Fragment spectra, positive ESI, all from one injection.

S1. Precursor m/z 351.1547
- 351.155 <100> "precursor"
- 333.144 <17> "C17H21N2O5+ (H2O lost)"
- 261.126 <8>
- 251.103 <9> "C12H15N2O4+"
- 136.075 <8> "C8H10NO+"
- 130.086 <18> "C6H12NO2+"
- 129.102 <9> "C6H13N2O+"
- 128.071 <9> "C6H10NO2+"
- 124.039 <11> "C6H6NO2+"
- 120.081 <8> "C8H10N+"
- 116.071 <15> "C5H10NO2+"
- 101.060 <14> "C5H9O2+"
- 86.097 <24> "C5H12N+"
- 84.081 <77> "C5H10N+"
- 82.066 <9> "C5H8N+"
- 72.081 <17> "C4H10N+"
- 70.066 <34> "C4H8N+"
- 70.030 <9> "C3H4NO+"
Result: Best ion formula, uncertain: C17H23N2O6+. Observed at 0.6 min.

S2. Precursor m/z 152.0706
- 152.071 <100> "precursor"
- 134.060 <64> "C8H8NO+ (H2O lost)"
- 128.046 <12>
- 124.076 <17> "C7H10NO+ (CO lost)"
- 111.968 <15>
- 110.097 <29>
- 110.060 <36> "C6H8NO+ (C2H2O lost)"
- 109.077 <34>
- 107.050 <19> "C7H7O+ (CH3NO lost)"
- 106.065 <13> "C7H8N+ (CH2O2 lost)"
- 96.081 <18> "C6H10N+ (C2O2 lost)"
- 84.081 <33>
- 83.050 <12> "C5H7O+ (C3H3NO lost)"
- 82.066 <12> "C5H8N+ (C3H2O2 lost)"
- 79.055 <23> "C6H7+ (C2H3NO2 lost)"
- 67.055 <13> "C5H7+ (C3H3NO2 lost)"
- 56.966 <16>
- 56.050 <31> "C3H6N+ (C5H4O2 lost)"
Result: Composition C8H10NO2+; not identified further. Observed at 0.7 min.
Chance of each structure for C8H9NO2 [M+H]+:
- 1,2,3,6-Tetrahydrophthalimide, O=C1NC(=O)C2CC=CCC12 (0.19)
- Coclauril, N#CC=C1C=CC(O)CC1O (0.04)
- 7-acetyl-1,3-dihydroazepin-2-one, CC(=O)C1=CC=CCC(=O)N1 (0.04)
- not listed (0.73)

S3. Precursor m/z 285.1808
- 285.182 <83> "precursor"
- 268.119 <13>
- 239.174 <28>
- 236.091 <14>
- 130.086 <16> "C6H12NO2+"
- 128.107 <12> "C7H14NO+"
- 126.092 <100> "C7H12NO+"
- 125.060 <10> "C7H9O2+"
- 120.081 <12> "C8H10N+"
- 110.060 <12> "C6H8NO+"
- 101.060 <11> "C5H9O2+"
- 100.076 <13> "C5H10NO+"
- 98.061 <32> "C5H8NO+"
- 86.097 <23> "C5H12N+"
- 84.081 <79> "C5H10N+"
- 81.034 <26> "C5H5O+"
- 70.066 <32> "C4H8N+"
- 55.055 <10> "C4H7+"
Result: Ion C14H25N2O4+, likely [M+H]+ of C14H24N2O4; structure open. Observed at 0.7 min.
Chance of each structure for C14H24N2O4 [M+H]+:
- CCC(C)C(NC(=O)C1CCCN(C(C)=O)C1)C(=O)O (0.14)
- not listed (0.86)

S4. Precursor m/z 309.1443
- 309.143 <53> "precursor"
- 291.169 <18>
- 253.154 <43> "C13H21N2O3+ (C2O2 lost)"
- 245.129 <47> "C14H17N2O2+ (CH2O2 + H2O lost)"
- 196.108 <17>
- 142.087 <14> "C7H12NO2+"
- 130.087 <21> "C6H12NO2+"
- 125.060 <27> "C7H9O2+"
- 118.034 <12>
- 86.097 <39> "C5H12N+"
- 84.081 <100> "C5H10N+"
- 72.081 <21> "C4H10N+"
- 70.066 <49> "C4H8N+"
Result: Composition C15H21N2O5+; not identified further. Observed at 1.1 min.

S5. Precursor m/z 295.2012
- 295.202 <56> "precursor"
- 278.175 <35> "C16H24NO3+ (NH3 lost)"
- 278.103 <15>
- 260.092 <14>
- 206.118 <100> "C12H16NO2+ (C4H11NO lost)"
- 203.776 <7>
- 166.087 <14> "C9H12NO2+"
- 130.087 <11> "C6H12NO2+"
- 120.081 <33> "C8H10N+"
- 107.050 <16> "C7H7O+"
- 101.061 <9> "C5H9O2+"
- 86.097 <16> "C5H12N+"
- 84.081 <35> "C5H10N+"
- 84.045 <7> "C4H6NO+"
- 81.034 <7> "C5H5O+"
- 72.082 <6> "C4H10N+"
- 70.066 <18> "C4H8N+"
- 55.055 <7> "C4H7+"
Result: Level 4: C16H26N2O3 | [M+H]+. Observed at 1.6 min.

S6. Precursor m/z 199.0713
- 199.072 <9> "precursor"
- 181.060 <59> "C8H9N2O3+ (H2O lost)"
- 180.065 <7>
- 170.117 <7>
- 153.066 <100> "C7H9N2O2+ (CH2O2 lost)"
- 126.092 <17>
- 125.071 <7> "C6H9N2O+ (C2H2O3 lost)"
- 107.049 <6> "C7H7O+ (CH4N2O3 lost)"
- 100.076 <21> "C5H10NO+ (C3HNO3 lost)"
- 96.045 <5> "C5H6NO+"
- 86.097 <17>
- 84.081 <19> "C5H10N+"
- 84.008 <4> "C3H2NO2+"
- 74.097 <6>
- 72.081 <11>
Result: Composition C8H11N2O4+; not identified further. Observed at 1.6 min.

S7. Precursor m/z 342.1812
- 188.954 <5>
- 157.099 <5>
- 145.085 <8>
- 144.081 <100> "C10H10N+"
- 130.086 <9> "C6H12NO2+"
- 125.060 <10> "C7H9O2+"
- 110.071 <6> "C5H8N3+"
- 86.097 <6> "C5H12N+"
- 84.081 <13> "C5H10N+"
- 81.932 <4>
- 70.066 <19> "C4H8N+"
Result: Formula C19H23N3O3 ([M+H]+), rings plus double bonds: 10. No structure assigned. Observed at 1.6 min.

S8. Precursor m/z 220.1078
- 220.108 <100> "precursor"
- 202.098 <77> "C11H12N3O+ (H2O lost)"
- 134.071 <8> "C7H8N3+ (C4H6O2 lost)"
- 99.992 <5>
- 86.097 <7>
- 84.081 <11> "C5H10N+"
Result: Composition C11H14N3O2+; not identified further. Observed at 1.7 min.

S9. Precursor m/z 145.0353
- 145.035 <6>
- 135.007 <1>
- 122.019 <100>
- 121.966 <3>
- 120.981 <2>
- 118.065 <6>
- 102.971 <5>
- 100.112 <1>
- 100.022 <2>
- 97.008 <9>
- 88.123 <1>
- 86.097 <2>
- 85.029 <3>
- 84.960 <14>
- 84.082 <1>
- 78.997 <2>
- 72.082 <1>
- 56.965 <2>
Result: No annotation. Observed at 1.9 min.

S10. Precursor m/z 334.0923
- 288.087 <19> "C15H14NO5+ (CH2O2 lost)"
- 287.139 <23>
- 269.128 <9>
- 208.060 <31> "C10H10NO4+"
- 190.050 <32> "C10H8NO3+"
- 188.033 <8>
- 162.055 <79> "C9H8NO2+"
- 130.086 <9>
- 129.102 <9>
- 127.039 <100> "C6H7O3+"
- 123.044 <8> "C7H7O2+"
- 116.071 <19> "C5H10NO2+"
- 86.097 <24>
- 85.085 <9>
- 84.081 <94> "C5H10N+"
- 82.066 <15> "C5H8N+"
- 72.081 <15> "C4H10N+"
- 70.066 <38> "C4H8N+"
Result: Ion C16H16NO7+; neutral C16H15NO7, RDBE 10; structure open. Observed at 2.3 min.

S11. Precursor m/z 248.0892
- 248.089 <100> "precursor"
- 244.054 <2>
- 238.038 <9>
- 230.079 <4> "C11H13NNaO3+ (H2O lost)"
- 202.087 <3>
- 189.056 <2> "C11H9O3+ (H6NNaO lost)"
- 154.087 <2> "C8H12NO2+ (C3H3NaO2 lost)"
- 147.091 <2>
- 137.024 <2> "C7H5O3+"
- 128.071 <2> "C6H10NO2+"
- 120.081 <2> "C8H10N+"
- 86.097 <6> "C5H12N+"
- 84.960 <4>
- 84.081 <17> "C5H10N+"
- 72.081 <3> "C4H10N+"
- 70.066 <9> "C4H8N+"
- 69.070 <2> "C5H9+"
- 56.050 <2> "C3H6N+"
Result: Composition C11H15NNaO4+; not identified further. This ion alone may not settle the call. Observed at 2.5 min.

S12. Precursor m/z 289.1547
- 289.154 <100> "precursor"
- 271.144 <3> "C16H19N2O2+ (H2O lost)"
- 233.164 <2>
- 189.102 <21> "C11H13N2O+"
- 133.031 <2>
- 130.065 <2> "C9H8N+"
- 128.071 <3> "C6H10NO2+"
- 120.081 <5> "C8H10N+"
- 116.071 <4> "C5H10NO2+"
- 107.049 <2> "C7H7O+"
- 101.060 <3> "C5H9O2+"
- 86.097 <7> "C5H12N+"
- 84.081 <16> "C5H10N+"
- 82.065 <2> "C5H8N+"
- 72.081 <3> "C4H10N+"
- 70.066 <11> "C4H8N+"
- 69.071 <6> "C5H9+"
- 55.055 <3> "C4H7+"
Result: Formula C16H20N2O3 ([M+H]+), rings plus double bonds: 8. No structure assigned. Observed at 2.6 min.

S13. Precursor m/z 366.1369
- 366.137 <100> "precursor"
- 266.084 <34> "C13H16NO3S+"
- 208.097 <6> "C11H14NO3+"
- 194.082 <10> "C10H12NO3+"
- 159.047 <8> "C7H11O2S+"
- 142.032 <44> "C6H8NOS+"
- 136.076 <6> "C8H10NO+"
- 126.055 <14> "C6H8NO2+"
- 125.060 <22> "C7H9O2+"
- 116.071 <8> "C5H10NO2+"
- 110.060 <6> "C6H8NO+"
- 108.045 <19> "C6H6NO+"
- 101.060 <14> "C5H9O2+"
- 86.097 <11> "C5H12N+"
- 84.081 <18> "C5H10N+"
- 72.081 <9> "C4H10N+"
- 70.066 <10> "C4H8N+"
- 55.055 <7> "C4H7+"
Result: Best formula C18H23NO5S as [M+H]+; not identified further. Observed at 2.6 min.

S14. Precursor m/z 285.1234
- 285.124 <100> "precursor"
- 267.112 <7>
- 255.152 <7>
- 208.097 <9> "C11H14NO3+ (C5H3N lost)"
- 185.107 <8> "C12H13N2+"
- 183.092 <19> "C12H11N2+"
- 183.028 <9>
- 130.065 <10> "C9H8N+"
- 118.039 <7>
- 116.071 <12> "C5H10NO2+"
- 110.071 <9>
- 101.060 <10> "C5H9O2+"
- 86.097 <21>
- 84.081 <58> "C5H10N+"
- 79.055 <8> "C6H7+"
- 72.081 <9> "C4H10N+"
- 70.066 <25> "C4H8N+"
- 56.050 <9> "C3H6N+"
Result: Best ion formula, uncertain: C16H17N2O3+. Observed at 2.8 min.

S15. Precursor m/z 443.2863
- 283.201 <11>
- 272.316 <7>
- 250.155 <20> "C13H20N3O2+"
- 229.154 <27>
- 215.140 <37> "C10H19N2O3+"
- 207.116 <7>
- 206.117 <9> "C12H16NO2+"
- 187.145 <44> "C9H19N2O2+"
- 130.086 <13> "C6H12NO2+"
- 128.071 <10> "C6H10NO2+"
- 120.081 <16> "C8H10N+"
- 116.071 <57> "C5H10NO2+"
- 110.071 <13> "C5H8N3+"
- 86.097 <100> "C5H12N+"
- 84.081 <68> "C5H10N+"
- 84.045 <12> "C4H6NO+"
- 72.081 <28> "C4H10N+"
- 70.066 <76> "C4H8N+"
Result: Ion C21H39N4O6+, likely [M+H]+ of C21H38N4O6; structure open. Observed at 2.9 min.
Chance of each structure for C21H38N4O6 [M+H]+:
- CCC(C)C(NC(=O)C(N)C(C)O)C(=O)NC(C(=O)N1CCCC1C(=O)O)C(C)CC (in silico) (0.07)
- CCC(C)C(NC(=O)C(N)C(C)O)C(=O)NC(CC(C)C)C(=O)N1CCCC1C(=O)O (in silico) (0.04)
- not listed (0.89)

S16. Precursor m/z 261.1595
- 261.160 <100> "precursor"
- 219.155 <4>
- 174.091 <4> "C11H12NO+ (C4H9NO lost)"
- 130.065 <8> "C9H8N+"
- 120.081 <16> "C8H10N+"
- 93.015 <4>
- 86.097 <17> "C5H12N+"
- 84.081 <28> "C5H10N+"
- 72.081 <4> "C4H10N+"
- 70.066 <9> "C4H8N+"
- 61.011 <4>
- 55.055 <5> "C4H7+"
- 51.059 <3>
Result: Composition C15H21N2O2+; not identified further. Observed at 3.0 min.

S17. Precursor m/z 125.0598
- 125.060 <30> "precursor"
- 120.981 <14>
- 116.972 <3>
- 102.971 <23>
- 98.068 <3>
- 97.065 <100> "C6H9O+ (CO lost)"
- 95.050 <5> "C6H7O+ (CH2O lost)"
- 84.960 <80>
- 84.081 <3>
- 84.045 <5>
- 81.070 <15> "C6H9+ (CO2 lost)"
- 79.055 <50> "C6H7+ (CH2O2 lost)"
- 69.071 <29> "C5H9+ (C2O2 lost)"
- 67.055 <4>
- 56.966 <7>
- 55.935 <7>
- 55.055 <5> "C4H7+ (C3H2O2 lost)"
- 55.019 <5> "C3H3O+ (C4H6O lost)"
Result: Composition C7H9O2+; not identified further. Observed at 3.0 min.

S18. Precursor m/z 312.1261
- 312.126 <8> "precursor"
- 294.116 <23> "C15H20NO3S+ (H2O lost)"
- 266.121 <16> "C14H20NO2S+ (CH2O2 lost)"
- 167.052 <87> "C9H11OS+"
- 163.039 <6> "C9H7O3+"
- 140.070 <2>
- 130.086 <4>
- 121.065 <4> "C8H9O+"
- 120.081 <3>
- 116.071 <3>
- 113.079 <2>
- 112.076 <100> "C6H10NO+"
- 100.076 <10> "C5H10NO+"
- 86.097 <7> "C5H12N+"
- 84.081 <28> "C5H10N+"
- 70.066 <5> "C4H8N+"
- 69.070 <3>
- 56.050 <2>
Result: Composition C15H22NO4S+; not identified further. Observed at 3.1 min.

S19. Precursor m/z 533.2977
- 305.125 <26> "C14H17N4O4+"
- 271.166 <34> "C13H23N2O4+"
- 263.139 <76> "C14H19N2O3+"
- 253.154 <45> "C13H21N2O3+"
- 243.170 <40> "C12H23N2O3+"
- 225.160 <60> "C12H21N2O2+"
- 176.107 <17> "C11H14NO+"
- 140.069 <11> "C5H8N4O+•"
- 130.086 <94> "C6H12NO2+"
- 129.102 <10> "C6H13N2O+"
- 120.081 <65> "C8H10N+"
- 116.071 <100> "C5H10NO2+"
- 112.076 <23> "C6H10NO+"
- 110.071 <17> "C5H8N3+"
- 86.097 <58> "C5H12N+"
- 84.081 <38> "C5H10N+"
- 72.082 <15> "C4H10N+"
- 70.066 <40> "C4H8N+"
Result: Ion C27H41N4O7+, likely [M+H]+ of C27H40N4O7; structure open. Observed at 3.1 min.

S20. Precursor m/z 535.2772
- 400.066 <6>
- 273.144 <57> "C12H21N2O5+"
- 264.144 <9>
- 263.139 <79> "C14H19N2O3+"
- 245.149 <98> "C11H21N2O4+"
- 206.119 <6> "C12H16NO2+"
- 165.103 <7> "C9H13N2O+"
- 136.076 <6> "C8H10NO+"
- 132.066 <70> "C5H10NO3+"
- 130.086 <13> "C6H12NO2+"
- 129.102 <8> "C6H13N2O+"
- 120.081 <72> "C8H10N+"
- 116.071 <100> "C5H10NO2+"
- 86.097 <74> "C5H12N+"
- 86.061 <16> "C4H8NO+"
- 84.081 <28> "C5H10N+"
- 72.081 <12> "C4H10N+"
- 70.066 <36> "C4H8N+"
Result: Ion C26H39N4O8+, likely [M+H]+ of C26H38N4O8; structure open. Observed at 3.1 min.

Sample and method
Sample origin: Rattus norvegicus
MS platform: Q Exactive
Strain: Sprague Dawley
Treatment: prebiotic diet (GOS and polydextrose)
Latitude and longitude as deposited: 42.06 N, 87.67 W
Method: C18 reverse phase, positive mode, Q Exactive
Extract: methanol-water methanol-water (1:1)
Material: feces
Time: time point 1
Data set: ONR Primary - Stool and Plasma
Tags: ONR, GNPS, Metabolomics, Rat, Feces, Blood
